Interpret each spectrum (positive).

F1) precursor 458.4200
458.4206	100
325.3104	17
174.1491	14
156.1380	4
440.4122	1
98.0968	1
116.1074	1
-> C27H56NO4+; most likely C27H55NO4 as [M+H]+. No structure assigned. (p = 0.94). Elutes at 5.2 min.
Peak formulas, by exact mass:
- m/z 458.4206 C27H56NO4+ precursor
- m/z 440.4122 C27H54NO3+ (H2O lost)
- m/z 325.3104 C21H41O2+
- m/z 174.1491 C9H20NO2+
- m/z 156.1380 C9H18NO+
- m/z 98.0968 C6H12N+
Structure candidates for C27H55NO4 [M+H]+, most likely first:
- CCCCCCCCCCCCCCCCCC(=O)OC(C)CN(CC(C)O)CC(C)O (in silico) (0.10)
- not listed (0.90)

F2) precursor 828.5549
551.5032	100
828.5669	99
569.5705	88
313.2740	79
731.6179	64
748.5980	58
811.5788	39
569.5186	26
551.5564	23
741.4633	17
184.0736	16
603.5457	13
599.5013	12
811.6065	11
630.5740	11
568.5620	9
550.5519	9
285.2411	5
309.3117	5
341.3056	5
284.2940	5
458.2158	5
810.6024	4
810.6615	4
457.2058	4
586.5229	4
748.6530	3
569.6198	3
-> Formula only (level 4): ion C41H83NO13P+; adduct uncertain. Elutes at 5.8 min.
Peak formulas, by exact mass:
- m/z 828.5669 C41H83NO13P+ precursor
- m/z 748.5980 C41H82NO10+ (HPO3 lost)
- m/z 603.5457 C36H76O4P+
- m/z 599.5013 C39H67O4+
- m/z 551.5564 C40H71+
- m/z 551.5032 C35H67O4+
- m/z 458.2158 C18H37NO10P+
- m/z 341.3056 C21H41O3+
- m/z 313.2740 C19H37O3+
- m/z 285.2411 C17H33O3+
- m/z 284.2940 C18H38NO+
- m/z 184.0736 C5H15NO4P+

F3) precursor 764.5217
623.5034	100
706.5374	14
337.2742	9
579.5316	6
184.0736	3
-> Lipid: PE 38:6 (C43H74NO8P, [M+H]+). Elutes at 6.1 min.
Peak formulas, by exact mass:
- m/z 623.5034 C41H67O4+
- m/z 579.5316 C37H71O4+
- m/z 337.2742 C21H37O3+

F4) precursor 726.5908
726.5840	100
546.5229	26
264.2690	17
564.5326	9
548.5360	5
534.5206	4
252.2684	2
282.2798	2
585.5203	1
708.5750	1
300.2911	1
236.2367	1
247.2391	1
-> [M+H]+ of HexCer 18:1;O2/18:1, C42H79NO8 (rule-based lipid annotation). Elutes at 6.7 min.
Peak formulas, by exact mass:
- m/z 726.5840 C42H80NO8+ precursor
- m/z 564.5326 C36H70NO3+
- m/z 546.5229 C36H68NO2+
- m/z 282.2798 C18H36NO+
- m/z 264.2690 C18H34N+
- m/z 252.2684 C17H34N+

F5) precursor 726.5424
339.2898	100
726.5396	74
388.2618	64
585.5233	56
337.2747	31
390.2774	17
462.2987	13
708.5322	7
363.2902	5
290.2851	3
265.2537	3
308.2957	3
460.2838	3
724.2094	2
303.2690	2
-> C41H77NO7P+; most likely C41H76NO7P as [M+H]+. No structure assigned. Likely class: Glycerophospholipids. (p = 0.99). Elutes at 7.0 min.
Peak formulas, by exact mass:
- m/z 726.5396 C41H77NO7P+ precursor
- m/z 708.5322 C41H75NO6P+ (H2O lost)
- m/z 585.5233 C39H69O3+
- m/z 462.2987 C23H45NO6P+
- m/z 363.2902 C23H39O3+
- m/z 339.2898 C21H39O3+
- m/z 337.2747 C21H37O3+

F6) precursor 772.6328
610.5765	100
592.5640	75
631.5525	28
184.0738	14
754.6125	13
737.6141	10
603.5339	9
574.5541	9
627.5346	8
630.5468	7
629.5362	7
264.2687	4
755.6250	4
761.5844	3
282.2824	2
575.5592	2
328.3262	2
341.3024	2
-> C44H86NO9+; most likely C44H85NO9 as [M+H]+. No structure assigned. (p = 0.98). Elutes at 7.1 min.
Peak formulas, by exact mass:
- m/z 631.5525 C37H75O7+
- m/z 629.5362 C37H73O7+
- m/z 627.5346 C41H71O4+
- m/z 610.5765 C38H76NO4+
- m/z 592.5640 C38H74NO3+
- m/z 574.5541 C38H72NO2+
- m/z 264.2687 C18H34N+
- m/z 184.0738 C9H12O4+•

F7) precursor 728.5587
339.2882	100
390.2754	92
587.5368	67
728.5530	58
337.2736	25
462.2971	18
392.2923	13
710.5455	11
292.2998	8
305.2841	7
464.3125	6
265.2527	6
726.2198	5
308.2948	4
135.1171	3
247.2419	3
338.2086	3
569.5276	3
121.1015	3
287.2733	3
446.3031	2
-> Level 3: C41H78NO7P | [M+H]+ | PE O-36:3 or isomer. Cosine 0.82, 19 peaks. Elutes at 7.4 min.
Peak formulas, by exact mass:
- m/z 728.5530 C41H79NO7P+ precursor
- m/z 710.5455 C41H77NO6P+ (H2O lost)
- m/z 587.5368 C39H71O3+
- m/z 462.2971 C23H45NO6P+
- m/z 446.3031 C23H45NO5P+
- m/z 390.2754 C20H41NO4P+
- m/z 339.2882 C21H39O3+
- m/z 308.2948 C20H38NO+
- m/z 305.2841 C21H37O+
- m/z 292.2998 C20H38N+
- m/z 265.2527 C18H33O+
- m/z 135.1171 C10H15+
- m/z 121.1015 C9H13+

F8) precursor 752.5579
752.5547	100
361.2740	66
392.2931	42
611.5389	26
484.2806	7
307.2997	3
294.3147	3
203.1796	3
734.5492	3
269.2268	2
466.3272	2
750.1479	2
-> [M+H]+ of PE O-38:5, C43H78NO7P. (p = 0.99). Elutes at 7.4 min.
Peak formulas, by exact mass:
- m/z 752.5547 C43H79NO7P+ precursor
- m/z 734.5492 C43H77NO6P+ (H2O lost)
- m/z 611.5389 C41H71O3+
- m/z 484.2806 C25H43NO6P+
- m/z 361.2740 C23H37O3+
- m/z 307.2997 C21H39O+
- m/z 294.3147 C20H40N+
- m/z 203.1796 C15H23+

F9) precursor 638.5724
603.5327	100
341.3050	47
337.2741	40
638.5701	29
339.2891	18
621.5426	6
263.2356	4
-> Lipid: DG 36:2 (C39H72O5, [M+NH4]+). Sum composition; the individual chains are not resolved. Elutes at 8.2 min.
Peak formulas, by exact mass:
- m/z 638.5701 C39H76NO5+ precursor
- m/z 621.5426 C39H73O5+ (NH3 lost)
- m/z 603.5327 C39H71O4+ (H2O + NH3 lost)
- m/z 341.3050 C21H41O3+
- m/z 339.2891 C21H39O3+
- m/z 337.2741 C21H37O3+
- m/z 263.2356 C18H31O+

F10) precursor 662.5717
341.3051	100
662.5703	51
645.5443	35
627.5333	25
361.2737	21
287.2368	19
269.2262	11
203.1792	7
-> Lipid: DG 18:0_20:4 (C41H72O5, [M+NH4]+). Elutes at 8.2 min.
Peak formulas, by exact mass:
- m/z 662.5703 C41H76NO5+ precursor
- m/z 645.5443 C41H73O5+ (NH3 lost)
- m/z 627.5333 C41H71O4+ (H2O + NH3 lost)
- m/z 361.2737 C23H37O3+
- m/z 341.3051 C21H41O3+
- m/z 287.2368 C20H31O+
- m/z 269.2262 C20H29+
- m/z 203.1792 C15H23+

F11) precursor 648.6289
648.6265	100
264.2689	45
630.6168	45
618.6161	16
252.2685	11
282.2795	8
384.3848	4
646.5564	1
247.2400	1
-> Cer 18:1;O2/24:1, C42H81NO3, [M+H]+; ceramide by its class-specific fragments. Elutes at 8.3 min.
Peak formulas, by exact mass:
- m/z 648.6265 C42H82NO3+ precursor
- m/z 630.6168 C42H80NO2+ (H2O lost)
- m/z 618.6161 C41H80NO2+ (CH2O lost)
- m/z 384.3848 C24H50NO2+
- m/z 282.2795 C18H36NO+
- m/z 264.2689 C18H34N+
- m/z 252.2685 C17H34N+

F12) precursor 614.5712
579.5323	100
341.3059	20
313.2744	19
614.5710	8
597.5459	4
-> [M+NH4]+ of DG 16:0_18:0, C37H72O5 (rule-based lipid annotation). Elutes at 8.6 min.
Peak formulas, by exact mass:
- m/z 614.5710 C37H76NO5+ precursor
- m/z 579.5323 C37H71O4+ (H2O + NH3 lost)
- m/z 341.3059 C21H41O3+
- m/z 313.2744 C19H37O3+

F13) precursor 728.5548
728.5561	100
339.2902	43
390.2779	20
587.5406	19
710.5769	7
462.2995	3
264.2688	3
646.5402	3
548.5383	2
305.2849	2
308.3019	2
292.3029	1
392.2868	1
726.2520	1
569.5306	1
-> C41H79NO7P+; most likely C41H78NO7P as [M+H]+. No structure assigned. (p = 0.96). Elutes at 8.6 min.
Peak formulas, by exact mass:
- m/z 728.5561 C41H79NO7P+ precursor
- m/z 587.5406 C39H71O3+
- m/z 548.5383 C36H70NO2+
- m/z 462.2995 C23H45NO6P+
- m/z 339.2902 C21H39O3+
- m/z 305.2849 C21H37O+
- m/z 264.2688 C18H34N+

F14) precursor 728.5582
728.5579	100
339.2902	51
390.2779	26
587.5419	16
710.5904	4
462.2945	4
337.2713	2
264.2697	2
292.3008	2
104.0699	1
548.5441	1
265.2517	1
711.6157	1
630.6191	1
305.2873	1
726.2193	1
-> C41H79NO7P+; most likely C41H78NO7P as [M+H]+. No structure assigned. (p = 0.97). Elutes at 9.0 min.
Peak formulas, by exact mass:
- m/z 728.5579 C41H79NO7P+ precursor
- m/z 587.5419 C39H71O3+
- m/z 339.2902 C21H39O3+

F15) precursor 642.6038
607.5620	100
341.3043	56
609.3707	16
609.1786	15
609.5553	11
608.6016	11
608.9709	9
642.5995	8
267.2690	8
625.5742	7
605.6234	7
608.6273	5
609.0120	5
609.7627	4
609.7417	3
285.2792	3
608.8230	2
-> Level 3: DG 18:0_18:0 | C39H76O5 | [M+NH4]+. Elutes at 9.0 min.
Peak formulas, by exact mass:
- m/z 642.5995 C39H80NO5+ precursor
- m/z 625.5742 C39H77O5+ (NH3 lost)
- m/z 341.3043 C21H41O3+
- m/z 267.2690 C18H35O+

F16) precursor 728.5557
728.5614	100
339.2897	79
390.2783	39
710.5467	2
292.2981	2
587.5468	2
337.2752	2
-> C41H79NO7P+; most likely C41H78NO7P as [M+H]+. No structure assigned. Likely class: Glycerophospholipids. (p = 1.00). Elutes at 10.8 min.
Peak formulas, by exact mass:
- m/z 728.5614 C41H79NO7P+ precursor
- m/z 339.2897 C21H39O3+

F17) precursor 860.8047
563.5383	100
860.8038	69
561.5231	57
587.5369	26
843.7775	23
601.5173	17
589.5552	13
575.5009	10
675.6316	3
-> TG O-52:3, C55H102O5, [M+NH4]+ (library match). Only the total of carbons and double bonds is known. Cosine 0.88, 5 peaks. Elutes at 10.8 min.
Peak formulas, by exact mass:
- m/z 860.8038 C55H106NO5+ precursor
- m/z 587.5369 C39H71O3+
- m/z 563.5383 C37H71O3+
- m/z 561.5231 C37H69O3+

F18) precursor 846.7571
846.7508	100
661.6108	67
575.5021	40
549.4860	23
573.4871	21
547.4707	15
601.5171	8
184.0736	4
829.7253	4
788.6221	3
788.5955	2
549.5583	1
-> Level 3: TG 50:3 | C53H96O6 | [M+NH4]+. Sum composition; the individual chains are not resolved. Elutes at 11.5 min.
Peak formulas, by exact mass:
- m/z 846.7508 C53H100NO6+ precursor
- m/z 829.7253 C53H97O6+ (NH3 lost)
- m/z 661.6108 C43H81O4+
- m/z 601.5171 C39H69O4+
- m/z 575.5021 C37H67O4+
- m/z 573.4871 C37H65O4+
- m/z 549.4860 C35H65O4+
- m/z 547.4707 C35H63O4+

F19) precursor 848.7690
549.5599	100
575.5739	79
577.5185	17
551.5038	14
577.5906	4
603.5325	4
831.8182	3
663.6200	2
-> C53H102NO6+; most likely C53H98O6 as [M+NH4]+. No structure assigned. (p = 1.00). Elutes at 11.5 min.
Peak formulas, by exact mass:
- m/z 577.5906 C39H77O2+
- m/z 577.5185 C37H69O4+
- m/z 575.5739 C39H75O2+
- m/z 551.5038 C35H67O4+
- m/z 549.5599 C37H73O2+

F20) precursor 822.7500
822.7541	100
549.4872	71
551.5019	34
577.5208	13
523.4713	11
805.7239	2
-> Level 3: TG 48:1 | C51H96O6 | [M+NH4]+. Elutes at 11.8 min.
Peak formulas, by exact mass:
- m/z 822.7541 C51H100NO6+ precursor
- m/z 577.5208 C37H69O4+
- m/z 551.5019 C35H67O4+
- m/z 549.4872 C35H65O4+
- m/z 523.4713 C33H63O4+

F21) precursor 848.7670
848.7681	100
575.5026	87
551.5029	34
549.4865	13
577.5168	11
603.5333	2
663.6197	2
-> triacylglycerol; TG 50:2; C53H98O6; [M+NH4]+. Elutes at 11.9 min.
Peak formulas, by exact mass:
- m/z 848.7681 C53H102NO6+ precursor
- m/z 577.5168 C37H69O4+
- m/z 575.5026 C37H67O4+
- m/z 551.5029 C35H67O4+
- m/z 549.4865 C35H65O4+

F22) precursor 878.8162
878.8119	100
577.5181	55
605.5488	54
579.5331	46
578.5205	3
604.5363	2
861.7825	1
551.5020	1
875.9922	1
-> Lipid: TG 52:1 (C55H104O6, [M+NH4]+). Only the total of carbons and double bonds is known. Elutes at 12.6 min.
Peak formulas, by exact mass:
- m/z 878.8119 C55H108NO6+ precursor
- m/z 605.5488 C39H73O4+
- m/z 579.5331 C37H71O4+
- m/z 577.5181 C37H69O4+

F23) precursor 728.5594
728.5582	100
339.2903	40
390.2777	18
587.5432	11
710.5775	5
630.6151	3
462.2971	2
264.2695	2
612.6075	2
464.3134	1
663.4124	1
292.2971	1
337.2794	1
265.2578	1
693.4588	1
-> C41H79NO7P+; most likely C41H78NO7P as [M+H]+. No structure assigned. (p = 0.97). Elutes at 13.3 min.
Peak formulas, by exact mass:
- m/z 728.5582 C41H79NO7P+ precursor
- m/z 587.5432 C39H71O3+
- m/z 462.2971 C23H45NO6P+
- m/z 339.2903 C21H39O3+
- m/z 264.2695 C18H34N+

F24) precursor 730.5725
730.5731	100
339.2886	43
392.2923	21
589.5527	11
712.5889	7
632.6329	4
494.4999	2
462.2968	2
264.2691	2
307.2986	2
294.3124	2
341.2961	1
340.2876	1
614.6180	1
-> C41H81NO7P+; most likely C41H80NO7P as [M+H]+. No structure assigned. (p = 0.98). Elutes at 14.4 min.
Peak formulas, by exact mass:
- m/z 730.5731 C41H81NO7P+ precursor
- m/z 589.5527 C39H73O3+
- m/z 462.2968 C23H45NO6P+
- m/z 339.2886 C21H39O3+

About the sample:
Sample origin: Mus musculus
Treatment: high-fat diet (54% kcal lard)
Genotype: wild type
Time: 36 weeks of age
Method: QTOF positive mode
Strain: BTBR
Material: sciatic nerve
Data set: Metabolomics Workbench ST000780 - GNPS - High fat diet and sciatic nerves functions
